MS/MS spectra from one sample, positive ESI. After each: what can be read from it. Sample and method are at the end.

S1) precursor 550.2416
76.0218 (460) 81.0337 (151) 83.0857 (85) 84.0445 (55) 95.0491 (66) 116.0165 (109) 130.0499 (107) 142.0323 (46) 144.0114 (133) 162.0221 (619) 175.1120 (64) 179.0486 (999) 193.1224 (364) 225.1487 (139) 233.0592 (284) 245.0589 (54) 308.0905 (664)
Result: Ion C23H40N3O10S+, likely [M+H]+ of C23H39N3O10S; structure open. (p = 0.98). Retention 166 s.
Peaks:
  76.0218 = C2H6NS+
  81.0337 = C5H5O+
  83.0857 = C6H11+
  84.0445 = C4H6NO+
  95.0491 = C6H7O+
  116.0165 = C4H6NOS+
  130.0499 = C5H8NO3+
  142.0323 = C6H8NOS+
  144.0114 = C5H6NO2S+
  162.0221 = C5H8NO3S+
  175.1120 = C12H15O+
  193.1224 = C12H17O2+
  225.1487 = C13H21O3+
  308.0905 = C10H18N3O6S+

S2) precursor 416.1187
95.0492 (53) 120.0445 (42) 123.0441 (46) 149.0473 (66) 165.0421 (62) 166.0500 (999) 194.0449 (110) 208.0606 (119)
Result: Composition C17H22NO11+; not identified further. (p = 0.94). Retention 167 s.
Peaks:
  95.0492 = C6H7O+
  120.0445 = C7H6NO+
  123.0441 = C7H7O2+
  166.0500 = C8H8NO3+
  194.0449 = C9H8NO4+
  208.0606 = C10H10NO4+

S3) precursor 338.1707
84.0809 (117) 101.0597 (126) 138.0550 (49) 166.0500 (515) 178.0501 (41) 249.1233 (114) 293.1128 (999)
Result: Composition C16H24N3O5+; not identified further. (p = 0.99). Retention 169 s.
Peaks:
  84.0809 = C5H10N+
  101.0597 = C5H9O2+
  138.0550 = C7H8NO2+
  166.0500 = C8H8NO3+ (C8H16N2O2 lost)
  178.0501 = C9H8NO3+ (C7H16N2O2 lost)
  249.1233 = C13H17N2O3+ (C3H7NO2 lost)
  293.1128 = C14H17N2O5+ (C2H7N lost)

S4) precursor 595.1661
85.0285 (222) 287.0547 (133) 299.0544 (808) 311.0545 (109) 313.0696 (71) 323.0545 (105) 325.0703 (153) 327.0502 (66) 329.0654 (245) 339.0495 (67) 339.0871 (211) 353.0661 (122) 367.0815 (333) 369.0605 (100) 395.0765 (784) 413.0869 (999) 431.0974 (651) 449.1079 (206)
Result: Composition C27H31O15+; not identified further. (p = 1.00). Retention 170 s.
Peaks:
  85.0285 = C4H5O2+
  287.0547 = C15H11O6+
  299.0544 = C16H11O6+
  311.0545 = C17H11O6+
  313.0696 = C17H13O6+
  323.0545 = C18H11O6+
  325.0703 = C18H13O6+
  327.0502 = C17H11O7+
  329.0654 = C17H13O7+
  339.0495 = C18H11O7+
  339.0871 = C19H15O6+
  353.0661 = C19H13O7+
  367.0815 = C20H15O7+
  369.0605 = C19H13O8+
  413.0869 = C21H17O9+ (C6H14O6 lost)
  431.0974 = C21H19O10+ (C6H12O5 lost)
  449.1079 = C21H21O11+ (C6H10O4 lost)

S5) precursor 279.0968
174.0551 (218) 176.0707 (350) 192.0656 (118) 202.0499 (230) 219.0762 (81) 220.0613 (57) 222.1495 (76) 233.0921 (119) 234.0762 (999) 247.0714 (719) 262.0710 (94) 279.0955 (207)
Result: Composition C13H15N2O5+; not identified further. (p = 0.95). Retention 170 s.
Peaks:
  174.0551 = C10H8NO2+ (C3H7NO3 lost)
  176.0707 = C10H10NO2+ (C3H5NO3 lost)
  192.0656 = C10H10NO3+ (C3H5NO2 lost)
  202.0499 = C11H8NO3+ (C2H7NO2 lost)
  219.0762 = C11H11N2O3+ (C2H4O2 lost)
  220.0613 = C11H10NO4+ (C2H5NO lost)
  233.0921 = C12H13N2O3+ (CH2O2 lost)
  234.0762 = C12H12NO4+ (CH3NO lost)
  247.0714 = C12H11N2O4+ (CH4O lost)
  262.0710 = C13H12NO5+ (NH3 lost)
  279.0955 = precursor

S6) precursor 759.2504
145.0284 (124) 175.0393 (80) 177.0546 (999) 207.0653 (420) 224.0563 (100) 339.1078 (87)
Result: Unknown. Retention 171 s.

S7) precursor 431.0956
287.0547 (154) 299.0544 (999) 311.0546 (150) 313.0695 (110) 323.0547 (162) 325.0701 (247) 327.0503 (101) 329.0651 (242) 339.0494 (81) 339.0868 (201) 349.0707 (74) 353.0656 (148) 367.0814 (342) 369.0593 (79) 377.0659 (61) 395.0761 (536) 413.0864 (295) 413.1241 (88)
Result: Composition C21H19O10+; not identified further. Class: Flavonoids. (p = 0.99) Co-elutes with S4, which gives this ion as a fragment: possibly formed in the source. Retention 173 s.
Peaks:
  287.0547 = C15H11O6+ (C6H8O4 lost)
  299.0544 = C16H11O6+ (C5H8O4 lost)
  311.0546 = C17H11O6+ (C4H8O4 lost)
  313.0695 = C17H13O6+ (C4H6O4 lost)
  323.0547 = C18H11O6+ (C3H8O4 lost)
  325.0701 = C18H13O6+ (C3H6O4 lost)
  327.0503 = C17H11O7+ (C4H8O3 lost)
  329.0651 = C17H13O7+ (C4H6O3 lost)
  339.0494 = C18H11O7+ (C3H8O3 lost)
  339.0868 = C19H15O6+ (C2H4O4 lost)
  349.0707 = C20H13O6+ (CH6O4 lost)
  353.0656 = C19H13O7+ (C2H6O3 lost)
  367.0814 = C20H15O7+ (CH2O2 + H2O lost)
  369.0593 = C19H13O8+ (C2H6O2 lost)
  377.0659 = C21H13O7+ (3 H2O lost)
  395.0761 = C21H15O8+ (2 H2O lost)
  413.0864 = C21H17O9+ (H2O lost)

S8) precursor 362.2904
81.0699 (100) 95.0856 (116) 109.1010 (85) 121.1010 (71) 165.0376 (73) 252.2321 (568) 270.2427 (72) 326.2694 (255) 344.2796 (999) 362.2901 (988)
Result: Ion C19H40NO5+, likely [M+H]+ of C19H39NO5; structure open. (p = 0.76). Retention 173 s.
Peaks:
  81.0699 = C6H9+
  95.0856 = C7H11+
  109.1010 = C8H13+
  121.1010 = C9H13+
  252.2321 = C16H30NO+ (C3H10O4 lost)
  270.2427 = C16H32NO2+ (C3H8O3 lost)
  326.2694 = C19H36NO3+ (2 H2O lost)
  344.2796 = C19H38NO4+ (H2O lost)
  362.2901 = precursor

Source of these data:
Source: Zea mays, Bacillus subtilis
Acquired on: Q-Exactive
Preparation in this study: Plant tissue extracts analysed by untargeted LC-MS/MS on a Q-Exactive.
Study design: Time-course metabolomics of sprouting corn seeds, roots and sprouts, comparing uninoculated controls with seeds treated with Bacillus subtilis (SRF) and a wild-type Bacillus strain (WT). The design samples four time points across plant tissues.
Time: time point T4
Material: sprout
Study: Corn Time Laps II
Accession: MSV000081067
